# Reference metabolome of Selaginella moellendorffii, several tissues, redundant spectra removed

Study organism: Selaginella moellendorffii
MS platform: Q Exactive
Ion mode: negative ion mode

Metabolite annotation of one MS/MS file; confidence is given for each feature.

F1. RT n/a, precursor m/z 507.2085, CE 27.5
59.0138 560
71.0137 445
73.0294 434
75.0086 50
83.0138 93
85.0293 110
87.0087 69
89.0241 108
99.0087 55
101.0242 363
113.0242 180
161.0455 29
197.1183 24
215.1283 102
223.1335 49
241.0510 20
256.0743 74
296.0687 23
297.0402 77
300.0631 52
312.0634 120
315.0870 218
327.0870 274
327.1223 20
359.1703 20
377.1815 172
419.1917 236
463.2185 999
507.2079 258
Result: C22H35O13-; most likely C22H36O13 as [M-H]-. No structure assigned. Confidence 0.91.

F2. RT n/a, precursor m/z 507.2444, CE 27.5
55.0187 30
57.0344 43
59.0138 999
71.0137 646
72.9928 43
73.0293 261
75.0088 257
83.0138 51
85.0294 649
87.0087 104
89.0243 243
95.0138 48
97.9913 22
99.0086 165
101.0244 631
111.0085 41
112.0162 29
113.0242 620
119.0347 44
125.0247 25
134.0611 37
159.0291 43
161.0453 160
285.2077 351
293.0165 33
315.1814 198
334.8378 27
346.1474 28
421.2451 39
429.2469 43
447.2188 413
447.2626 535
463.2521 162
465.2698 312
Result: C23H39O12-; most likely C23H40O12 as [M-H]-. No structure assigned. Confidence 0.91.

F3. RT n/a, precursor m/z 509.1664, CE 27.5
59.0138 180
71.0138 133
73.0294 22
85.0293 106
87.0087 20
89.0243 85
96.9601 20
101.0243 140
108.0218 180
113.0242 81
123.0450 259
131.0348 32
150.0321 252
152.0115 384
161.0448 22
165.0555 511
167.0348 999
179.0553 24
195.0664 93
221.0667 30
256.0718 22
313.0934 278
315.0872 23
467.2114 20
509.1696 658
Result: C24H29O12-; most likely C24H30O12 as [M-H]-. No structure assigned. Likely class: Tannins. Confidence 0.94.

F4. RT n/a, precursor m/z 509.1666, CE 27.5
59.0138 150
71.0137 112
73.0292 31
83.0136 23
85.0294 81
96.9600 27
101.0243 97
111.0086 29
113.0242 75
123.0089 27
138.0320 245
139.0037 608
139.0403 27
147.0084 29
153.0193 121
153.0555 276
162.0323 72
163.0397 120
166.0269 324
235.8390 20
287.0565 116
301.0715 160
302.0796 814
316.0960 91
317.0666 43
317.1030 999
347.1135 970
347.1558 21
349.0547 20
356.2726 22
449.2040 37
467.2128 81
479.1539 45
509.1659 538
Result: C24H29O12-; most likely C24H30O12 as [M-H]-. No structure assigned. Confidence 0.99.

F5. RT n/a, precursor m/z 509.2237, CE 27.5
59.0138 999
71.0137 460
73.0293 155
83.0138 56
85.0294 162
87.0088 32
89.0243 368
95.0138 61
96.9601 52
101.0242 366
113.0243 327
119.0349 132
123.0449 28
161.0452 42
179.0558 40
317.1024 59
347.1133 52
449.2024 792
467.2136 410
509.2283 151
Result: Ion formula C22H37O13-; adduct and structure open. Confidence 1.00.

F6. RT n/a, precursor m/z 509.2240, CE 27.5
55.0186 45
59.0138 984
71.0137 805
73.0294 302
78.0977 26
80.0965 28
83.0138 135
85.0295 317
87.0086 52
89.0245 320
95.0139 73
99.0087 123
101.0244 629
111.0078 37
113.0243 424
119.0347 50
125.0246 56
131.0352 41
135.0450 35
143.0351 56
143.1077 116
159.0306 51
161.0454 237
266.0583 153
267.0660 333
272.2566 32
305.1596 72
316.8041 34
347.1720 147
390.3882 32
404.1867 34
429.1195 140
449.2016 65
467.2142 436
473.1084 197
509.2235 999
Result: C22H37O13-; most likely C22H38O13 as [M-H]-. No structure assigned. Confidence 0.94.

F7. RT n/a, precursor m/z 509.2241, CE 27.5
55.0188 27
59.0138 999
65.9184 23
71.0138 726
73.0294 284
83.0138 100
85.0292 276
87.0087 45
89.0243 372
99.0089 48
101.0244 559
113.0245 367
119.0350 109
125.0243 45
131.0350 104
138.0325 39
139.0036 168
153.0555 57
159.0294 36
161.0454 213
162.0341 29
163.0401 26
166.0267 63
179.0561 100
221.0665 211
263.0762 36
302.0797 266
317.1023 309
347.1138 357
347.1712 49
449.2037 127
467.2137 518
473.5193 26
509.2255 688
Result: Ion formula C22H37O13-; adduct and structure open. Confidence 1.00.

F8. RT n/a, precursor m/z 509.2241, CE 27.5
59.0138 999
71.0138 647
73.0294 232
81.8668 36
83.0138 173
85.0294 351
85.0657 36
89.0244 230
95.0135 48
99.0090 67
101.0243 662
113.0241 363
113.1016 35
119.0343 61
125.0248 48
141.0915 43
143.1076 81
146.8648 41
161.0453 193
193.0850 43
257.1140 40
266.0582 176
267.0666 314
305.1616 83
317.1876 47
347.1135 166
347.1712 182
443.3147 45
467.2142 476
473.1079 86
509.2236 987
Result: C22H37O13-; most likely C22H38O13 as [M-H]-. No structure assigned. Confidence 0.93.

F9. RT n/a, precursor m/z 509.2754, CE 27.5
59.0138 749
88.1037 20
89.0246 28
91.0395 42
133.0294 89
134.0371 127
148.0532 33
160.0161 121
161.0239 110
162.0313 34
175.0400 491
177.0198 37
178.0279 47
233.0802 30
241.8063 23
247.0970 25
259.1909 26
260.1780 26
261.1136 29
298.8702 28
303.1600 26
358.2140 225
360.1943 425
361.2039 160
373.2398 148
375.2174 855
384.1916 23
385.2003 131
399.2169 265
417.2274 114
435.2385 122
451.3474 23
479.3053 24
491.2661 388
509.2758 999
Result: Ion formula C27H41O9-; adduct and structure open. Confidence 0.99.

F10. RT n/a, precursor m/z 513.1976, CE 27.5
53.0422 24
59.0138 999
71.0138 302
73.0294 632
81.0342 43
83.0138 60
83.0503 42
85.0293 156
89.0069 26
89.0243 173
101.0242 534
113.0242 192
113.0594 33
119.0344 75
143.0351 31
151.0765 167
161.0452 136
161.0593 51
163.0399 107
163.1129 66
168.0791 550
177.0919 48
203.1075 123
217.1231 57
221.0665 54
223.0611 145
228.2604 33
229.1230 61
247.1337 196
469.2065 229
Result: C24H33O12-; most likely C24H34O12 as [M-H]-. No structure assigned. Confidence 0.93.

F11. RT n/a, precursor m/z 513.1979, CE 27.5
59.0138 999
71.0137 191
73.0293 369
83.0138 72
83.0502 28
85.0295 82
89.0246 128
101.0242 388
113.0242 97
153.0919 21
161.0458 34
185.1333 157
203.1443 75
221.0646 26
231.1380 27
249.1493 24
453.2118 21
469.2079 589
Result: C24H33O12-; most likely C24H34O12 as [M-H]-. No structure assigned. Confidence 0.99.

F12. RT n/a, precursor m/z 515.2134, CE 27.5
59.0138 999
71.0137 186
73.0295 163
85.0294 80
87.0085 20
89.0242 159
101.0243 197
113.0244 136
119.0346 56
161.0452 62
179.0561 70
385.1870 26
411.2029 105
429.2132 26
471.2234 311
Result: Ion formula C24H35O12-; adduct and structure open. Confidence 0.97.
